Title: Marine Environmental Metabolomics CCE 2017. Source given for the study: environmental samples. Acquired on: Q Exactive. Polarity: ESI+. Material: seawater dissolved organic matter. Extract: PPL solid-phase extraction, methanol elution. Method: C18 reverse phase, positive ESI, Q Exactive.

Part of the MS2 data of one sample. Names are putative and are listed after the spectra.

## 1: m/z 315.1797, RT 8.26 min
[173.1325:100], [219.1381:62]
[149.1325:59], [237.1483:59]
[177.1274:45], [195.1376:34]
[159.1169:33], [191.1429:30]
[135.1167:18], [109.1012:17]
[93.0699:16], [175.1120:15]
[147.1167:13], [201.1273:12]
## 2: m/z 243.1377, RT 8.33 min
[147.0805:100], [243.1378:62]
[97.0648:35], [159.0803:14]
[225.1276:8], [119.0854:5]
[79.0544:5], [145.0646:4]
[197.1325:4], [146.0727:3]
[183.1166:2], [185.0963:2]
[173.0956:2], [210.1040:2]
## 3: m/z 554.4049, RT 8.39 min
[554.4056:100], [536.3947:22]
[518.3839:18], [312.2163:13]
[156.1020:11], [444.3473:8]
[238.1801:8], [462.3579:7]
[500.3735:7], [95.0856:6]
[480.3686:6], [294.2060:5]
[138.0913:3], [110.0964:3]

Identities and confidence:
1 (315.1797): Likely formula C16H26O6 ([M+H]+, ion C16H27O6+).
Peak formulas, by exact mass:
  m/z 93.0699 C7H9+
  m/z 109.1012 C8H13+
  m/z 135.1167 C10H15+
  m/z 147.1167 C11H15+
  m/z 149.1325 C11H17+
  m/z 159.1169 C12H15+
  m/z 173.1325 C13H17+
  m/z 177.1274 C12H17O+
  m/z 191.1429 C13H19O+
  m/z 195.1376 C12H19O2+
  m/z 201.1273 C14H17O+
  m/z 219.1381 C14H19O2+
  m/z 237.1483 C14H21O3+
2 (243.1377): Composition C16H19O2+; not identified further.
Peak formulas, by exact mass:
  m/z 79.0544 C6H7+
  m/z 97.0648 C6H9O+
  m/z 119.0854 C9H11+
  m/z 145.0646 C10H9O+
  m/z 147.0805 C10H11O+
  m/z 159.0803 C11H11O+
  m/z 197.1325 C15H17+
  m/z 225.1276 C16H17O+
  m/z 243.1378 C16H19O2+ (precursor)
3 (554.4049): Composition C31H56NO7+; not identified further.
Peak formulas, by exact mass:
  m/z 95.0856 C7H11+
  m/z 110.0964 C7H12N+
  m/z 138.0913 C8H12NO+
  m/z 156.1020 C8H14NO2+
  m/z 238.1801 C14H24NO2+
  m/z 294.2060 C17H28NO3+
  m/z 312.2163 C17H30NO4+
  m/z 444.3473 C28H46NO3+
  m/z 462.3579 C28H48NO4+
  m/z 480.3686 C28H50NO5+
  m/z 500.3735 C31H50NO4+
  m/z 518.3839 C31H52NO5+
  m/z 536.3947 C31H54NO6+
  m/z 554.4056 C31H56NO7+ (precursor)
